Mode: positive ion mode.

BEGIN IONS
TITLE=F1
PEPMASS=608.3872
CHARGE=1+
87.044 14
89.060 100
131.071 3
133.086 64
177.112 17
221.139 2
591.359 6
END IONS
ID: Tentative: HO-PEG13-OH (C26H54O14, [M+NH4]+), OCCOCCOCCOCCOCCOCCOCCOCCOCCOCCOCCOCCOCCO, or a close isomer. RT = 2.4 min.
Peaks:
221.139 C10H21O5+
177.112 C8H17O4+
133.086 C6H13O3+
89.060 C4H9O2+
87.044 C4H7O2+

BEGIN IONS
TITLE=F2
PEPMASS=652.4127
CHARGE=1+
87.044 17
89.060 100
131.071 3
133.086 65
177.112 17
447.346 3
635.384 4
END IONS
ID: Formula C28H58O15, ion [M+NH4]+. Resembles HO-PEG14-OH (OCCOCCOCCOCCOCCOCCOCCOCCOCCOCCOCCOCCOCCOCCO) but not peak for peak; possibly an isomer. RT = 2.5 min.
Peaks:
177.112 C8H17O4+
133.086 C6H13O3+
131.071 C6H11O3+
89.060 C4H9O2+
87.044 C4H7O2+

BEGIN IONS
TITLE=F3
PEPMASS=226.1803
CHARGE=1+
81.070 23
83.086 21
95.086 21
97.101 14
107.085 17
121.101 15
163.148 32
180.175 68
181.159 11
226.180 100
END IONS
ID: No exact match. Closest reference: Brassylic acid, O=C(O)CCCCCCCCCCCC(=O)O ([M+H-H2O]+ 227.1642), shifted by -0.9840 (+HN -O). That gives C13H24NO2+. Suggests O replaced by NH (such as acid to amide). The formula is firmer than the structure. RT = 3.6 min.
Peaks:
226.180 C13H24NO2+ precursor
181.159 C12H21O+ loss of CH3NO
180.175 C12H22N+ loss of CH2O2
163.148 C12H19+ loss of CH5NO2
121.101 C9H13+
107.085 C8H11+
97.101 C7H13+
95.086 C7H11+
83.086 C6H11+
81.070 C6H9+

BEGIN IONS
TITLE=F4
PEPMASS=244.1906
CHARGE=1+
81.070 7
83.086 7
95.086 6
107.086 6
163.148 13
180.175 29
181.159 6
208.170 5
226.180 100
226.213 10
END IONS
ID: Likely formula C13H25NO3 ([M+H]+, ion C13H26NO3+). Confidence 0.98. RT = 3.7 min.
Candidates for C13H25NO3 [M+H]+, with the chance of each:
21% 13-amino-13-oxotridecanoic acid, NC(=O)CCCCCCCCCCCC(=O)O (in silico)
79% something else
Peaks:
226.180 C13H24NO2+ loss of H2O
208.170 C13H22NO+ loss of 2 H2O
181.159 C12H21O+ loss of CH5NO2
180.175 C12H22N+ loss of CH2O2 + H2O
163.148 C12H19+ loss of CH7NO3
107.086 C8H11+
95.086 C7H11+
83.086 C6H11+
81.070 C6H9+

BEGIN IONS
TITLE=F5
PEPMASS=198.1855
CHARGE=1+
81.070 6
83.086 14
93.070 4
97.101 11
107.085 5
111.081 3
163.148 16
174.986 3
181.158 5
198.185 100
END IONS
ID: Ion formula C12H24NO+; adduct and structure open. Confidence 1.00. RT = 3.7 min.
Peaks:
198.185 C12H24NO+ precursor
181.158 C12H21O+ loss of NH3
163.148 C12H19+ loss of H2O + NH3
111.081 C7H11O+ loss of C5H13N
107.085 C8H11+ loss of C4H13NO
97.101 C7H13+
93.070 C7H9+
83.086 C6H11+
81.070 C6H9+

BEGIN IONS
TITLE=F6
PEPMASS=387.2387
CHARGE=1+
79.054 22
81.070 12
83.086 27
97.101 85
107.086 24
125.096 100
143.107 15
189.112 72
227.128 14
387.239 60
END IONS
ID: Ion formula C20H35O7+; adduct and structure open. Confidence 1.00. RT = 3.7 min.
Peaks:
387.239 C20H35O7+ precursor
227.128 C12H19O4+
189.112 C9H17O4+
143.107 C8H15O2+
125.096 C8H13O+
107.086 C8H11+
97.101 C7H13+
83.086 C6H11+
81.070 C6H9+
79.054 C6H7+

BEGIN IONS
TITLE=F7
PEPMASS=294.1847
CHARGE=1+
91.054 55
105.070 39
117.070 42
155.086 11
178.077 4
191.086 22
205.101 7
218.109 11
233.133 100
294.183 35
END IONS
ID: Ion formula C20H24NO+; adduct and structure open. Confidence 1.00. RT = 3.8 min.
Peaks:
294.183 C20H24NO+ precursor
233.133 C18H17+ loss of C2H7NO
218.109 C17H14+•
205.101 C16H13+ loss of C4H11NO
191.086 C15H11+
155.086 C12H11+
117.070 C9H9+
105.070 C8H9+
91.054 C7H7+

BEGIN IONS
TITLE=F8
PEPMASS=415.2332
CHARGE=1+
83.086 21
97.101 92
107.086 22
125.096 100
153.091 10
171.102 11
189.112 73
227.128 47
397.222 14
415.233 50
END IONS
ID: Ion formula C21H35O8+; adduct and structure open. Confidence 0.94. RT = 3.9 min.
Peaks:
415.233 C21H35O8+ precursor
397.222 C21H33O7+ loss of H2O
227.128 C12H19O4+
189.112 C9H17O4+
171.102 C9H15O3+
153.091 C9H13O2+
125.096 C8H13O+
107.086 C8H11+
97.101 C7H13+
83.086 C6H11+

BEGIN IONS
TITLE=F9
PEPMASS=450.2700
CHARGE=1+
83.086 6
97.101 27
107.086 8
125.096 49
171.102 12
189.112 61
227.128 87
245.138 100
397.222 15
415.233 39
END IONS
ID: Tentative composition C21H40NO9+. RT = 3.9 min.
Peaks:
415.233 C21H35O8+ loss of H2O + NH3
397.222 C21H33O7+ loss of 2 H2O + NH3
245.138 C12H21O5+
227.128 C12H19O4+
189.112 C9H17O4+
171.102 C9H15O3+
125.096 C8H13O+
107.086 C8H11+
97.101 C7H13+
83.086 C6H11+

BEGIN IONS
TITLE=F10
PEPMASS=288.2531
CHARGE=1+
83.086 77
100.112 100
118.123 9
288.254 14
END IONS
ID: Likely formula C16H33NO3 ([M+H]+, ion C16H34NO3+). Confidence 0.96. RT = 3.9 min.
Candidates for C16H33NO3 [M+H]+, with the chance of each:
8% NCCCCCCOC(=O)CCCCCCCCCO (in silico)
3% O=C(CCCCCCCCCO)NCCCCCCO (in silico)
89% something else
Peaks:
288.254 C16H34NO3+ precursor
118.123 C6H16NO+
100.112 C6H14N+
83.086 C6H11+

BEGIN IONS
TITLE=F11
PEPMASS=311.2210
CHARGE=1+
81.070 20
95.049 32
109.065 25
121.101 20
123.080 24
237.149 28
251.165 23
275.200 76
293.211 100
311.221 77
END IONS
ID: Ion formula C18H31O4+; adduct and structure open. Confidence 0.99. RT = 3.9 min.
Peaks:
311.221 C18H31O4+ precursor
293.211 C18H29O3+ loss of H2O
275.200 C18H27O2+ loss of 2 H2O
251.165 C15H23O3+ loss of C3H8O
237.149 C14H21O3+ loss of C4H10O
123.080 C8H11O+
121.101 C9H13+
109.065 C7H9O+
95.049 C6H7O+
81.070 C6H9+

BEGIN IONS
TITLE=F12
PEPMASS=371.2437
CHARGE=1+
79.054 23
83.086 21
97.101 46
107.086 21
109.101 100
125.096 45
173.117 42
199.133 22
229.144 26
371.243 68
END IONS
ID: Level 4: C20H35O6+. RT = 4.0 min.
Peaks:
371.243 C20H35O6+ precursor
229.144 C12H21O4+
199.133 C11H19O3+
173.117 C9H17O3+
125.096 C8H13O+
109.101 C8H13+
107.086 C8H11+
97.101 C7H13+
83.086 C6H11+
79.054 C6H7+

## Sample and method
Mass spectrometer: Q Exactive
Study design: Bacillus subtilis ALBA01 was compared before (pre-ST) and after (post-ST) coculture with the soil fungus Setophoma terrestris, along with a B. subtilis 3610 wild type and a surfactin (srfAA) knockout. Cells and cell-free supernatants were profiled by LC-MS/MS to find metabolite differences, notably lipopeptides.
Run type: blank
Title: Bacilus subtilis fungus interaction II
Keywords: B. subtilis, non-targted metabolomics, Microbe-Microbe interaction, Chemical Ecology
